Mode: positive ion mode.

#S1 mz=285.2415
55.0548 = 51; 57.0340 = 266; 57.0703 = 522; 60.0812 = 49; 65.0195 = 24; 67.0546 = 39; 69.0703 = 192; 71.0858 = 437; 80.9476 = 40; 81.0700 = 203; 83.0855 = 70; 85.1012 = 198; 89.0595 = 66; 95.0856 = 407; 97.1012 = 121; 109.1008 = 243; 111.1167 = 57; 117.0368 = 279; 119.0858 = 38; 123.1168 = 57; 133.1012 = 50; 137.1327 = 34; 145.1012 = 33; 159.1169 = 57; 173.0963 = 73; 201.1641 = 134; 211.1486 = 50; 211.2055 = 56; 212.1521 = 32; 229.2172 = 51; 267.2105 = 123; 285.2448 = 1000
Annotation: Unassigned. tR 3.9 min.

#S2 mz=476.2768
55.0547 = 43 [C4H7+]; 57.0339 = 57 [C3H5O+]; 57.0707 = 29; 67.0545 = 163 [C5H7+]; 69.0702 = 91 [C5H9+]; 79.0543 = 127 [C6H7+]; 81.0700 = 243 [C6H9+]; 83.0857 = 46 [C6H11+]; 91.0540 = 61 [C7H7+]; 93.0699 = 255 [C7H9+]; 95.0855 = 207 [C7H11+]; 99.0809 = 28; 105.0703 = 39; 107.0855 = 135 [C8H11+]; 109.1012 = 60 [C8H13+]; 111.0811 = 28; 119.0855 = 57 [C9H11+]; 121.1011 = 128 [C9H13+]; 123.1173 = 25; 131.0857 = 49 [C10H11+]; 133.1011 = 48 [C10H13+]; 135.1165 = 69 [C10H15+]; 145.1020 = 38; 147.1174 = 27; 149.0970 = 25; 149.1333 = 29; 159.1174 = 32; 161.1336 = 25; 163.1480 = 98 [C12H19+]; 173.1330 = 31; 243.2109 = 96 [C18H27+]; 261.2227 = 29; 304.2647 = 30; 335.2576 = 1000 [C21H35O3+]; 336.2615 = 93; 447.3495 = 27
Annotation: Lipid: LPE 18:3 (C23H42NO7P, [M+H]+). The chain is known only by its carbons and double bonds. tR 3.9 min.

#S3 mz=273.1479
81.0700 = 33; 93.0698 = 33; 95.0855 = 40 [C7H11+]; 105.0699 = 36; 107.0855 = 32; 109.0649 = 129 [C7H9O+]; 111.0804 = 31; 123.0804 = 43 [C8H11O+]; 131.0853 = 29; 135.0804 = 183 [C9H11O+]; 145.1013 = 52 [C11H13+]; 149.0960 = 35; 151.0755 = 394 [C9H11O2+]; 159.1168 = 45 [C12H15+]; 163.0753 = 38; 163.1118 = 67 [C11H15O+]; 172.0882 = 34; 173.0962 = 101 [C12H13O+]; 175.0757 = 50 [C11H11O2+ (C6H10O lost)]; 176.0831 = 50; 177.0909 = 54 [C11H13O2+ (C6H8O lost)]; 187.1124 = 45 [C13H15O+ (C4H6O2 lost)]; 189.0910 = 166 [C12H13O2+ (C5H8O lost)]; 191.1067 = 1000 [C12H15O2+ (C5H6O lost)]; 192.1100 = 54; 203.1070 = 61 [C13H15O2+ (C4H6O lost)]; 213.1273 = 33; 215.1069 = 260 [C14H15O2+ (C3H6O lost)]; 216.1135 = 35; 227.1443 = 31; 231.1378 = 33; 237.1272 = 43 [C17H17O+ (2 H2O lost)]; 240.1141 = 71; 245.1175 = 87 [C15H17O3+ (C2H4 lost)]; 255.1376 = 74 [C17H19O2+ (H2O lost)]; 273.1484 = 129 [C17H21O3+ (precursor)]
Annotation: Composition C17H21O3+; not identified further. tR 3.9 min.

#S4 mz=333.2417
57.0339 = 183 [C3H5O+]; 67.0545 = 228 [C5H7+]; 69.0702 = 142; 79.0544 = 206 [C6H7+]; 81.0700 = 274 [C6H9+]; 91.0542 = 252 [C7H7+]; 93.0699 = 255 [C7H9+]; 95.0855 = 262 [C7H11+]; 105.0699 = 747 [C8H9+]; 107.0855 = 169 [C8H11+]; 109.0648 = 134 [C7H9O+]; 109.1012 = 114 [C8H13+]; 117.0698 = 115 [C9H9+]; 119.0855 = 245 [C9H11+]; 121.1012 = 183 [C9H13+]; 129.0546 = 189 [C6H9O3+]; 129.0695 = 78 [C10H9+]; 131.0856 = 148 [C10H11+]; 133.1012 = 281 [C10H13+]; 135.1168 = 130 [C10H15+]; 145.1013 = 126 [C11H13+]; 147.1168 = 203 [C11H15+]; 149.0962 = 182 [C10H13O+]; 149.1324 = 83; 157.1014 = 127 [C12H13+]; 159.1169 = 185 [C12H15+]; 161.1324 = 181 [C12H17+]; 171.1168 = 198 [C13H15+]; 173.1325 = 176; 175.1482 = 330 [C13H19+]; 185.1325 = 109 [C14H17+]; 199.1479 = 83; 215.1432 = 147; 241.1950 = 371 [C18H25+ (C3H8O3 lost)]; 259.2052 = 118; 333.2420 = 1000 [C21H33O3+ (precursor)]
Annotation: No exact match. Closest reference: *OCC1CO1 with * = one 20:4 acyl chain ([M+H]+ 361.2737), shifted by -28.0313 (-C2H4). (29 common, 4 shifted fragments) So [M+H]+ of C21H32O3. Probably C2H4 fewer (chain two carbons shorter); the site is not known. The scaffold is a hypothesis. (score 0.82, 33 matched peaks). tR 3.9 min.

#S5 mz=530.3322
67.0546 = 431 [C5H7+]; 69.0702 = 152 [C5H9+]; 79.0544 = 302 [C6H7+]; 81.0700 = 592 [C6H9+]; 91.0542 = 402 [C7H7+]; 93.0699 = 504 [C7H9+]; 95.0856 = 555 [C7H11+]; 105.0699 = 611 [C8H9+]; 107.0856 = 413 [C8H11+]; 109.1012 = 359 [C8H13+]; 117.0699 = 225 [C9H9+]; 119.0856 = 614 [C9H11+]; 121.1012 = 587 [C9H13+]; 131.0856 = 300 [C10H11+]; 133.1012 = 585 [C10H13+]; 135.1168 = 465 [C10H15+]; 145.1012 = 305 [C11H13+]; 147.1169 = 635 [C11H15+]; 149.0962 = 177 [C10H13O+]; 149.1326 = 408 [C11H17+]; 157.1013 = 219 [C12H13+]; 159.1170 = 464 [C12H15+]; 161.1326 = 981 [C12H17+]; 163.1117 = 155 [C11H15O+]; 163.1482 = 310 [C12H19+]; 171.1169 = 429 [C13H15+]; 173.1326 = 398 [C13H17+]; 175.1482 = 779 [C13H19+]; 185.1326 = 342 [C14H17+]; 199.1483 = 225 [C15H19+]; 231.2108 = 160 [C17H27+]; 241.1951 = 944 [C18H25+]; 259.2055 = 1000 [C18H27O+]; 277.2157 = 155 [C18H29O2+]; 333.2422 = 151 [C21H33O3+]; 351.2531 = 278 [C21H35O4+]
Annotation: Ion C27H48NO9+, likely [M+NH4]+ of C27H44O9; structure open. tR 4.0 min.

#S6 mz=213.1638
57.0703 = 23; 69.0700 = 94 [C5H9+]; 79.0544 = 18; 81.0700 = 22; 83.0855 = 19; 85.0648 = 14; 88.0757 = 60; 91.0541 = 27 [C7H7+]; 93.0699 = 341 [C7H9+]; 95.0493 = 14; 95.0857 = 17; 105.0700 = 438 [C8H9+]; 107.0855 = 46 [C8H11+]; 119.0856 = 491 [C9H11+ (C7H10 lost)]; 120.0887 = 19; 121.1010 = 125 [C9H13+ (C7H8 lost)]; 131.9300 = 68; 133.1013 = 94 [C10H13+ (C6H8 lost)]; 134.0964 = 74; 142.0771 = 17; 143.0858 = 72 [C11H11+ (C5H10 lost)]; 149.9406 = 194; 156.0936 = 108 [C12H12+•]; 157.1012 = 491 [C12H13+ (C4H8 lost)]; 158.1068 = 16; 169.1017 = 25 [C13H13+ (C3H8 lost)]; 170.1088 = 48; 171.1169 = 582 [C13H15+ (C3H6 lost)]; 172.1213 = 53; 183.1163 = 18; 184.1246 = 75 [C14H16+•]; 185.1328 = 222 [C14H17+ (C2H4 lost)]; 195.1151 = 34; 197.1305 = 53; 198.1406 = 114 [C15H18+•]; 213.1638 = 1000 [C16H21+ (precursor)]
Annotation: Composition C16H21+; not identified further. tR 4.0 min.

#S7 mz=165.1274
55.0183 = 54 [C3H3O+]; 55.0547 = 97 [C4H7+]; 57.0340 = 266 [C3H5O+]; 57.0703 = 99 [C4H9+]; 61.0288 = 141; 67.0545 = 75 [C5H7+ (C6H10O lost)]; 69.0338 = 1000 [C4H5O+ (C7H12 lost)]; 69.0705 = 45 [C5H9+ (C6H8O lost)]; 71.0493 = 104 [C4H7O+ (C7H10 lost)]; 73.0290 = 42; 79.0543 = 84 [C6H7+ (C5H10O lost)]; 81.0336 = 131 [C5H5O+ (C6H12 lost)]; 81.0700 = 158 [C6H9+ (C5H8O lost)]; 83.0493 = 315 [C5H7O+ (C6H10 lost)]; 83.0604 = 119; 85.0285 = 362; 87.0442 = 59; 91.0388 = 51; 91.0543 = 85 [C7H7+ (C4H10O lost)]; 95.0491 = 179 [C6H7O+ (C5H10 lost)]; 95.0854 = 85 [C7H11+ (C4H6O lost)]; 99.0440 = 224; 103.0390 = 74; 105.0698 = 81 [C8H9+ (C3H8O lost)]; 107.0604 = 96; 109.0649 = 117 [C7H9O+ (C4H8 lost)]; 111.0440 = 215; 120.0811 = 40; 123.0808 = 40 [C8H11O+ (C3H6 lost)]; 124.0870 = 453; 125.0717 = 39; 125.0827 = 38; 129.0547 = 180; 147.0653 = 202; 148.0869 = 182; 165.1281 = 227 [C11H17O+ (precursor)]
Annotation: Composition C11H17O+; not identified further. tR 4.0 min.

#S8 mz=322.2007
84.0810 = 22; 113.0234 = 111 [C5H5O3+]; 119.0856 = 46 [C9H11+]; 131.0857 = 47 [C10H11+]; 133.1012 = 49 [C10H13+]; 141.0544 = 62 [C7H9O3+]; 145.1013 = 77 [C11H13+]; 160.1117 = 41 [C11H14N+]; 161.0966 = 82 [C11H13O+]; 173.1319 = 21; 175.1483 = 136 [C13H19+]; 187.1484 = 130 [C14H19+]; 188.1073 = 72 [C12H14NO+]; 216.1749 = 1000 [C15H22N+]; 217.1230 = 29; 217.1785 = 63; 244.1698 = 125 [C16H22NO+ (C2H6O3 lost)]; 276.1958 = 266 [C17H26NO2+ (CH2O2 lost)]
Annotation: Best ion formula, uncertain: C18H28NO4+. tR 4.0 min.
Candidates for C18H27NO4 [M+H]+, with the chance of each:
- CC(=O)OC1CCN2CCCC3C(=O)CC4CC(C)CC32C41O (9%)
- CC(=O)OC1CC2C(O)C(C)C34CCN5CCCC1C5(C3)C24O (5%)
- none of these (86%)

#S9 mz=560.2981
55.0183 = 43 [C3H3O+]; 55.0547 = 80 [C4H7+]; 56.0500 = 151 [C3H6N+]; 57.0340 = 69 [C3H5O+]; 67.0546 = 289 [C5H7+]; 69.0701 = 117 [C5H9+]; 79.0544 = 230 [C6H7+]; 81.0701 = 226 [C6H9+]; 83.0858 = 42 [C6H11+]; 91.0542 = 272 [C7H7+]; 93.0700 = 266 [C7H9+]; 95.0856 = 275 [C7H11+]; 97.0648 = 83 [C6H9O+]; 102.0550 = 564 [C4H8NO2+]; 105.0699 = 153 [C8H9+]; 107.0856 = 156 [C8H11+]; 109.1011 = 94 [C8H13+]; 117.0698 = 111 [C9H9+]; 119.0856 = 296 [C9H11+]; 121.1012 = 159 [C9H13+]; 129.0546 = 184 [C6H9O3+]; 129.0699 = 52 [C10H9+]; 131.0855 = 112 [C10H11+]; 133.1013 = 166 [C10H13+]; 135.1166 = 60 [C10H15+]; 145.1013 = 70 [C11H13+]; 147.1171 = 79 [C11H15+]; 157.1010 = 65 [C12H13+]; 161.1327 = 57 [C12H17+]; 171.1151 = 58; 175.1482 = 48 [C13H19+]; 185.1322 = 50 [C14H17+]; 203.1796 = 192 [C15H23+]; 269.2260 = 98 [C20H29+]; 361.2741 = 1000 [C23H37O3+]; 362.2773 = 151
Annotation: Ion C27H47NO9P+, likely [M+H]+ of C27H46NO9P; structure open. Class: Glycerophospholipids. tR 4.1 min.

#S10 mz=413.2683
93.0699 = 106 [C7H9+]; 95.0492 = 267 [C6H7O+]; 105.0697 = 148 [C8H9+]; 107.0855 = 118 [C8H11+]; 109.0648 = 196 [C7H9O+]; 119.0856 = 151 [C9H11+]; 121.1010 = 80 [C9H13+]; 123.0805 = 565 [C8H11O+]; 125.0597 = 82 [C7H9O2+]; 127.0754 = 91 [C7H11O2+]; 131.0855 = 98 [C10H11+]; 133.1012 = 99 [C10H13+]; 135.0804 = 94 [C9H11O+]; 135.1168 = 96 [C10H15+]; 145.1012 = 442 [C11H13+]; 147.0805 = 105 [C10H11O+]; 149.0963 = 105 [C10H13O+]; 151.0754 = 805 [C9H11O2+]; 153.0907 = 153 [C9H13O2+]; 161.0964 = 125 [C11H13O+]; 163.1120 = 184 [C11H15O+]; 171.1171 = 80 [C13H15+]; 173.0960 = 295 [C12H13O+]; 173.1322 = 110 [C13H17+]; 177.1275 = 231 [C12H17O+]; 179.1067 = 310 [C11H15O2+]; 181.1224 = 147 [C11H17O2+]; 189.1273 = 209 [C13H17O+]; 191.1430 = 280 [C13H19O+]; 201.1272 = 158 [C14H17O+]; 205.1224 = 806 [C13H17O2+]; 207.1379 = 1000 [C13H19O2+]; 209.1536 = 266 [C13H21O2+]; 231.1377 = 78 [C15H19O2+]; 381.2422 = 369 [C25H33O3+ (CH4O lost)]; 413.2699 = 402 [C26H37O4+ (precursor)]
Annotation: Composition C26H37O4+; not identified further. tR 4.1 min.

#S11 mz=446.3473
55.0548 = 15 [C4H7+]; 57.0702 = 30 [C4H9+]; 58.0656 = 23 [C3H8N+]; 59.0608 = 15; 60.0812 = 20; 67.0544 = 15 [C5H7+]; 71.0858 = 16 [C5H11+]; 81.0698 = 23 [C6H9+]; 83.0484 = 11 [C5H7O+]; 83.0857 = 21 [C6H11+]; 85.0284 = 30 [C4H5O2+]; 85.1014 = 13 [C6H13+]; 93.0699 = 29 [C7H9+]; 94.8861 = 12; 95.0856 = 25 [C7H11+]; 99.0442 = 16 [C5H7O2+]; 100.1123 = 44 [C6H14N+]; 107.0855 = 18 [C8H11+]; 109.1014 = 26 [C8H13+]; 121.1017 = 19 [C9H13+]; 133.0649 = 126 [C9H9O+]; 135.0804 = 19 [C9H11O+]; 144.1021 = 76 [C7H14NO2+]; 167.1426 = 24 [C11H19O+]; 236.1496 = 236 [C10H22NO5+]; 237.1521 = 15; 285.2419 = 62 [C17H33O3+]; 304.6731 = 15; 357.1570 = 15; 387.2542 = 20; 428.3367 = 22 [C24H46NO5+ (H2O lost)]; 446.3474 = 1000 [C24H48NO6+ (precursor)]
Annotation: Lipid: LDGTS 14:0 (C24H47NO6, [M+H]+). Branching and the place of the chain on the backbone are not determined. tR 4.1 min.

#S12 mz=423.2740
55.0547 = 97 [C4H7+]; 61.0289 = 96 [C2H5O2+]; 67.0546 = 278 [C5H7+]; 69.0338 = 752 [C4H5O+]; 79.0544 = 167 [C6H7+]; 81.0701 = 297 [C6H9+]; 83.0492 = 377 [C5H7O+]; 85.0285 = 144 [C4H5O2+]; 91.0543 = 344 [C7H7+]; 93.0699 = 299 [C7H9+]; 95.0856 = 229 [C7H11+]; 99.0442 = 240 [C5H7O2+]; 105.0700 = 334 [C8H9+]; 107.0857 = 111 [C8H11+]; 111.0442 = 220 [C6H7O2+]; 117.0701 = 122 [C9H9+]; 119.0856 = 376 [C9H11+]; 121.1010 = 168 [C9H13+]; 129.0546 = 1000 [C6H9O3+]; 131.0857 = 178 [C10H11+]; 133.1012 = 196 [C10H13+]; 135.1171 = 106 [C10H15+]; 145.1013 = 115 [C11H13+]; 147.0651 = 89 [C6H11O4+]; 147.1172 = 189 [C11H15+]; 149.1328 = 88 [C11H17+]; 159.1171 = 148 [C12H15+]; 161.1323 = 431 [C12H17+]; 171.1170 = 113 [C13H15+]; 173.1329 = 132 [C13H17+]; 175.1484 = 246 [C13H19+]; 185.1319 = 87 [C14H17+]; 241.1952 = 186 [C18H25+]; 259.2050 = 191 [C18H27O+]; 405.2628 = 151 [C24H37O5+ (H2O lost)]; 423.2717 = 104 [C24H39O6+ (precursor)]
Annotation: Composition C24H39O6+; not identified further. Class: Fatty Acyls. tR 4.1 min.

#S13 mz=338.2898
57.0704 = 174 [C4H9+]; 67.0546 = 32; 69.0702 = 49 [C5H9+]; 71.0858 = 284 [C5H11+]; 81.0701 = 56 [C6H9+]; 85.1014 = 193 [C6H13+]; 89.0598 = 1000; 93.0700 = 33; 95.0856 = 48 [C7H11+]; 107.0703 = 71 [C4H11O3+]; 133.0860 = 377; 151.0964 = 58 [C6H15O4+]; 177.1125 = 79; 195.1228 = 407 [C8H19O5+]; 321.2639 = 318 [C17H37O5+ (NH3 lost)]
Annotation: Ion C17H40NO5+, likely [M+NH4]+ of C17H36O5; structure open. Class: Organooxygen compounds. tR 4.1 min.
Candidates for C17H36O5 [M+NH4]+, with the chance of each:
- 2-[2-[2-(2-nonoxyethoxy)ethoxy]ethoxy]ethanol, CCCCCCCCCOCCOCCOCCOCCO (29%)
- 2-[2-[2-[2-(7-methyloctoxy)ethoxy]ethoxy]ethoxy]ethanol, CC(C)CCCCCCOCCOCCOCCOCCO (18%)
- 2-[2-[2-[2-(6-methyloctoxy)ethoxy]ethoxy]ethoxy]ethanol, CCC(C)CCCCCOCCOCCOCCOCCO (9%)
- none of these (44%)

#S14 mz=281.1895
57.0705 = 380 [C4H9+]; 67.0547 = 120 [C5H7+]; 69.0702 = 264 [C5H9+]; 71.0857 = 200 [C5H11+]; 81.0702 = 420 [C6H9+]; 83.0857 = 140 [C6H11+]; 93.0700 = 131 [C7H9+]; 95.0858 = 404 [C7H11+]; 105.0699 = 292 [C8H9+]; 107.0858 = 329 [C8H11+]; 109.1010 = 418 [C8H13+]; 119.0858 = 269 [C9H11+]; 121.1013 = 367 [C9H13+]; 133.1014 = 352 [C10H13+]; 135.1175 = 124 [C10H15+]; 143.0859 = 262 [C11H11+]; 145.1016 = 131 [C11H13+]; 147.1170 = 249 [C11H15+]; 157.1015 = 219 [C12H13+]; 159.0810 = 103 [C11H11O+]; 159.1172 = 121 [C12H15+]; 161.0964 = 129 [C11H13O+]; 161.1327 = 107 [C12H17+]; 171.1172 = 345 [C13H15+]; 173.0965 = 102 [C12H13O+]; 173.1324 = 108 [C13H17+]; 197.0961 = 102 [C14H13O+ (C6H12 lost)]; 197.1331 = 354 [C15H17+ (C5H8O lost)]; 217.1955 = 241; 221.1335 = 119 [C17H17+ (C3H8O lost)]; 225.0914 = 139; 225.1282 = 202 [C16H17O+ (C4H8 lost)]; 253.1968 = 207; 263.1770 = 102; 263.2018 = 125; 281.1899 = 1000 [C20H25O+ (precursor)]
Annotation: Composition C20H25O+; not identified further. tR 4.1 min.

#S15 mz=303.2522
50.0551 = 38; 55.0548 = 76 [C4H7+]; 57.0704 = 1000 [C4H9+]; 60.0449 = 119; 67.0547 = 221 [C5H7+]; 69.0702 = 350 [C5H9+]; 71.0859 = 870 [C5H11+]; 81.0701 = 427 [C6H9+]; 83.0858 = 249 [C6H11+]; 85.1013 = 578 [C6H13+]; 91.0543 = 98; 93.0698 = 52; 95.0856 = 880 [C7H11+]; 97.1012 = 208 [C7H13+]; 101.0708 = 61; 103.0753 = 63 [C5H11O2+]; 107.0858 = 93; 109.1015 = 486 [C8H13+]; 111.1172 = 182 [C8H15+]; 117.0699 = 48; 119.0852 = 49; 123.1166 = 232 [C9H15+]; 147.1172 = 69; 155.0483 = 48; 173.7940 = 58; 211.2063 = 342 [C14H27O+ (C3H8O3 lost)]; 212.2368 = 54; 229.2162 = 59 [C14H29O2+ (C3H6O2 lost)]; 284.2945 = 96; 285.1847 = 63; 285.2427 = 890 [C17H33O3+ (H2O lost)]; 286.2472 = 70
Annotation: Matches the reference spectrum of MG 14:0: C17H34O4, ion [M+H]+. Branching and the place of the chain on the backbone are not determined. Class: monoacylglycerol. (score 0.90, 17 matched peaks). tR 4.2 min.

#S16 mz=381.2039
55.0548 = 23 [C4H7+]; 67.0545 = 23 [C5H7+]; 69.0701 = 71 [C5H9+]; 79.0542 = 24 [C6H7+]; 81.0700 = 38 [C6H9+]; 83.0492 = 34 [C5H7O+]; 91.0543 = 64 [C7H7+]; 93.0699 = 89 [C7H9+]; 95.0494 = 67 [C6H7O+]; 95.0857 = 25 [C7H11+]; 105.0704 = 54 [C8H9+]; 107.0857 = 24 [C8H11+]; 109.0647 = 32 [C7H9O+]; 109.1012 = 39 [C8H13+]; 119.0852 = 75 [C9H11+]; 121.1013 = 34 [C9H13+]; 123.0806 = 22 [C8H11O+]; 131.0850 = 27 [C10H11+]; 133.1011 = 31 [C10H13+]; 145.1016 = 33 [C11H13+]; 147.1162 = 30 [C11H15+]; 151.0762 = 24 [C9H11O2+]; 161.0961 = 25 [C11H13O+]; 161.1334 = 18 [C12H17+]; 163.1114 = 23 [C11H15O+]; 167.1433 = 19 [C11H19O+]; 173.0962 = 31 [C12H13O+]; 173.1335 = 21 [C13H17+]; 181.1232 = 21 [C11H17O2+]; 201.1276 = 18 [C14H17O+]; 215.1097 = 22; 281.1892 = 95 [C20H25O+]; 321.1826 = 186 [C20H26NaO2+ (C2H4O2 lost)]; 322.1860 = 33; 349.2867 = 18; 381.2035 = 1000 [C22H30NaO4+ (precursor)]
Annotation: Ion C22H30NaO4+, likely [M+Na]+ of C22H30O4; structure open. tR 4.2 min.

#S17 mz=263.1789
57.0703 = 22; 58.0658 = 21; 67.0544 = 28; 69.0704 = 23; 87.0439 = 30; 93.0704 = 41 [C7H9+]; 105.0698 = 197 [C8H9+]; 107.0858 = 27; 115.0704 = 23; 119.0855 = 232 [C9H11+]; 128.0620 = 98 [C10H8+•]; 133.1012 = 154 [C10H13+]; 143.0857 = 949 [C11H11+]; 144.0895 = 34; 147.0804 = 42; 147.1176 = 35; 156.0938 = 29; 157.1014 = 92 [C12H13+]; 161.0955 = 28; 171.1168 = 370 [C13H15+ (C7H8 lost)]; 175.1486 = 40 [C13H19+ (C7H4 lost)]; 189.0905 = 24; 193.1013 = 23; 203.1438 = 38; 206.1093 = 93; 207.1175 = 178 [C16H15+ (C4H8 lost)]; 220.1257 = 28; 221.1332 = 364 [C17H17+ (C3H6 lost)]; 222.1383 = 24; 233.1332 = 92 [C18H17+ (C2H6 lost)]; 234.1408 = 82; 235.1495 = 38; 248.1557 = 237 [C19H20+•]; 263.1811 = 1000 [C20H23+ (precursor)]
Annotation: Composition C20H23+; not identified further. tR 4.2 min.

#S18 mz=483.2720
55.0548 = 108 [C4H7+]; 57.0340 = 64 [C3H5O+]; 57.0704 = 113 [C4H9+]; 67.0547 = 30; 69.0702 = 222 [C5H9+]; 71.0858 = 76 [C5H11+]; 81.0701 = 56 [C6H9+]; 83.0857 = 240 [C6H11+]; 85.1013 = 39; 93.0701 = 30; 95.0856 = 45 [C7H11+]; 97.0649 = 28; 97.1013 = 228 [C7H13+]; 98.9842 = 36; 107.0856 = 28; 109.1013 = 20; 111.1169 = 66 [C8H15+]; 121.1012 = 53 [C9H13+]; 135.1169 = 37; 149.1328 = 21; 155.0105 = 59 [C3H8O5P+]; 311.2576 = 1000 [C19H35O3+]; 312.2610 = 85
Annotation: Ion C22H44O9P+, likely [M+H]+ of C22H43O9P; structure open. Class: Glycerophospholipids. tR 4.2 min.

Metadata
Source given for the study: environmental samples
Instrument: Q Exactive
Preparation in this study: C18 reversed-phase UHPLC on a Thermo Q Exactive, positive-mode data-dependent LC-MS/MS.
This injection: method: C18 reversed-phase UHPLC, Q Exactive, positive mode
Project: EMP 500 Metabolomics
